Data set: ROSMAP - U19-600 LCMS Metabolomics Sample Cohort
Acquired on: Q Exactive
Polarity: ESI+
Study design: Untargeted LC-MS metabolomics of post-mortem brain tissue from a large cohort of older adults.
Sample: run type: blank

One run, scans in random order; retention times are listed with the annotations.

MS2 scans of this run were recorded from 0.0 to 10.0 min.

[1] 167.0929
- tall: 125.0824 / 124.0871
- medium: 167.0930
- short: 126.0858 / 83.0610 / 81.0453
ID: Ion formula C7H11N4O+; adduct and structure open. Eluted at 456 s.
Assigned peaks: 124.0871: C6H10N3+ (loss of HNCO); 125.0824: C5H9N4+ (loss of C2H2O); 167.0930: precursor

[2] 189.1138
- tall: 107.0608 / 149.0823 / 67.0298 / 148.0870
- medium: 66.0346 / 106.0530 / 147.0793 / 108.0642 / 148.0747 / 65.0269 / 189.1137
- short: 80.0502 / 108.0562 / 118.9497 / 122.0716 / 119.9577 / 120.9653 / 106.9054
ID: Ion formula C10H13N4+; adduct and structure open. Eluted at 472 s.
Assigned peaks: 66.0346: C4H4N+ (loss of C6H9N3); 67.0298: C3H3N2+ (loss of C7H10N2); 80.0502: C5H6N+ (loss of C5H7N3); 106.0530: C6H6N2+•; 107.0608: C6H7N2+ (loss of C4H6N2); 148.0870: C8H10N3+ (loss of C2H3N); 149.0823: C7H9N4+ (loss of C3H4); 189.1137: precursor

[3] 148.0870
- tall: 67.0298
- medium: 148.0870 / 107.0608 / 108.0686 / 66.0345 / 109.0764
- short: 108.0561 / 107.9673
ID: Ion formula C8H10N3+; adduct and structure open. Eluted at 453 s.
Assigned peaks: 66.0345: C4H4N+ (loss of C4H6N2); 67.0298: C3H3N2+ (loss of C5H7N); 107.0608: C6H7N2+ (loss of C2H3N); 108.0561: C5H6N3+ (loss of C3H4); 108.0686: C6H8N2+•; 109.0764: C6H9N2+ (loss of C2HN); 148.0870: precursor

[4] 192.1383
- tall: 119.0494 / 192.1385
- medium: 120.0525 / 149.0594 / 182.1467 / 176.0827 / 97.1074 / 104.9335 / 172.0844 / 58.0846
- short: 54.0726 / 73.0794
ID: Ion formula C12H18NO+; adduct and structure open. Eluted at 445 s.
Assigned peaks: 119.0494: C8H7O+ (loss of C4H11N); 192.1385: precursor

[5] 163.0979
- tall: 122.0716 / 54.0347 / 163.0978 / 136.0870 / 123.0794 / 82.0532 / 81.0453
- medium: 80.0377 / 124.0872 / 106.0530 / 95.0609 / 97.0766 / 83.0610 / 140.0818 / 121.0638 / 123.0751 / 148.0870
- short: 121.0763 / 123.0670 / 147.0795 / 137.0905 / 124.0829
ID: Ion formula C8H11N4+; adduct and structure open. Eluted at 472 s.
Assigned peaks: 54.0347: C3H4N+ (loss of C5H7N3); 81.0453: C4H5N2+ (loss of C4H6N2); 83.0610: C4H7N2+ (loss of C4H4N2); 95.0609: C5H7N2+ (loss of C3H4N2); 97.0766: C5H9N2+ (loss of C3H2N2); 121.0763: C7H9N2+ (loss of CH2N2); 122.0716: C6H8N3+ (loss of C2H3N); 123.0670: C5H7N4+ (loss of C3H4); 123.0794: C6H9N3+•; 124.0872: C6H10N3+ (loss of C2HN); 136.0870: C7H10N3+ (loss of HCN); 163.0978: precursor

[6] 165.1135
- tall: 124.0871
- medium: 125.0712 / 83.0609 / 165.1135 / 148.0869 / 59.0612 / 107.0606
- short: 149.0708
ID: Ion formula C8H13N4+; adduct and structure open. Eluted at 442 s.
Assigned peaks: 59.0612: C2H7N2+ (loss of C6H6N2); 83.0609: C4H7N2+ (loss of C4H6N2); 107.0606: C6H7N2+ (loss of C2H6N2); 124.0871: C6H10N3+ (loss of C2H3N); 148.0869: C8H10N3+ (loss of NH3); 165.1135: precursor

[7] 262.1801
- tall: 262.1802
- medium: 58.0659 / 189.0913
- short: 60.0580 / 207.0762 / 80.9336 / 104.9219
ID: Ion formula C16H24NO2+; adduct and structure open. Eluted at 492 s.
Possible structures for C16H25NO3 [M+H-H2O]+ (probability): Axomadol, COc1cccc(C2(O)CC(O)CCC2CN(C)C)c1, p=0.28; other, p=0.72
Assigned peaks: 58.0659: C3H8N+; 189.0913: C12H13O2+ (loss of C4H11N); 262.1802: precursor

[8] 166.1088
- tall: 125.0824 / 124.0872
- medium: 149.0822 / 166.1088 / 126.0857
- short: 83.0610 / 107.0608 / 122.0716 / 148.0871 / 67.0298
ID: Ion formula C7H12N5+; adduct and structure open. Eluted at 487 s.
Assigned peaks: 83.0610: C4H7N2+ (loss of C3H5N3); 107.0608: C6H7N2+ (loss of CH5N3); 122.0716: C6H8N3+ (loss of CH4N2); 124.0872: C6H10N3+ (loss of CH2N2); 125.0824: C5H9N4+ (loss of C2H3N); 149.0822: C7H9N4+ (loss of NH3); 166.1088: precursor

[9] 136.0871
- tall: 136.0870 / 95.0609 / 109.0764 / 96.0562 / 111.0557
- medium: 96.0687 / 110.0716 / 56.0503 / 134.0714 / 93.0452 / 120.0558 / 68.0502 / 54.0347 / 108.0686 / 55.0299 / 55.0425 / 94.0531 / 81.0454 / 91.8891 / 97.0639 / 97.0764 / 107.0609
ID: Ion formula C7H10N3+; adduct and structure open. Eluted at 463 s.
Assigned peaks: 54.0347: C3H4N+ (loss of C4H6N2); 55.0299: C2H3N2+ (loss of C5H7N); 56.0503: C3H6N+ (loss of C4H4N2); 68.0502: C4H6N+ (loss of C3H4N2); 81.0454: C4H5N2+ (loss of C3H5N); 93.0452: C5H5N2+ (loss of C2H5N); 94.0531: C5H6N2+•; 95.0609: C5H7N2+ (loss of C2H3N); 96.0562: C4H6N3+ (loss of C3H4); 97.0764: C5H9N2+ (loss of C2HN); 107.0609: C6H7N2+ (loss of CH3N); 108.0686: C6H8N2+•; 109.0764: C6H9N2+ (loss of HCN); 110.0716: C5H8N3+ (loss of C2H2); 120.0558: C6H6N3+ (loss of CH4); 136.0870: precursor

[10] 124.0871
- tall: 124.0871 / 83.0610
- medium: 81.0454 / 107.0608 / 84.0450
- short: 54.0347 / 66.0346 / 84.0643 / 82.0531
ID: Ion formula C6H10N3+; adduct and structure open. Eluted at 479 s.
Assigned peaks: 54.0347: C3H4N+ (loss of C3H6N2); 66.0346: C4H4N+ (loss of C2H6N2); 81.0454: C4H5N2+ (loss of C2H5N); 83.0610: C4H7N2+ (loss of C2H3N); 107.0608: C6H7N2+ (loss of NH3); 124.0871: precursor

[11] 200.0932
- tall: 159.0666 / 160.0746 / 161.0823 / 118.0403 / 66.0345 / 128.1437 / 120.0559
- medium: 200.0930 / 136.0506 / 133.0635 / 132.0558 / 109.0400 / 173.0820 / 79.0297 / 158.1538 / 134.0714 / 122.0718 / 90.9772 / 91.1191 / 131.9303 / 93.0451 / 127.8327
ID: Tentative composition C10H10N5+. Another ion of the same compound would help confirm this. Eluted at 486 s.
Assigned peaks: 66.0345: C4H4N+ (loss of C6H6N4); 79.0297: C4H3N2+ (loss of C6H7N3); 93.0451: C5H5N2+ (loss of C5H5N3); 118.0403: C6H4N3+ (loss of C4H6N2); 120.0559: C6H6N3+ (loss of C4H4N2); 122.0718: C6H8N3+ (loss of C4H2N2); 132.0558: C7H6N3+ (loss of C3H4N2); 133.0635: C7H7N3+•; 134.0714: C7H8N3+ (loss of C3H2N2); 159.0666: C8H7N4+ (loss of C2H3N); 160.0746: C8H8N4+•; 161.0823: C8H9N4+ (loss of C2HN); 173.0820: C9H9N4+ (loss of HCN); 200.0930: precursor

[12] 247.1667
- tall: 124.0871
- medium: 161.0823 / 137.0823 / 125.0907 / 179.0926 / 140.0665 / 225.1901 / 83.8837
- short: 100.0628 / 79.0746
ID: Ion formula C12H19N6+; adduct and structure open. Eluted at 475 s.
Assigned peaks: 124.0871: C6H10N3+ (loss of C6H9N3); 137.0823: C6H9N4+ (loss of C6H10N2); 161.0823: C8H9N4+ (loss of C4H10N2)

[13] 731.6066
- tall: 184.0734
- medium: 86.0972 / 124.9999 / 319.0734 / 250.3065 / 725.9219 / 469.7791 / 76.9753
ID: Fragments are those of a sphingomyelin. Mass fits SM 36:1;O2, C41H83N2O6P, as [M+H]+. Only the total of carbons and double bonds is known. Eluted at 423 s.
Assigned peaks: 86.0972: C5H12N+; 124.9999: C2H6O4P+; 184.0734: C5H15NO4P+
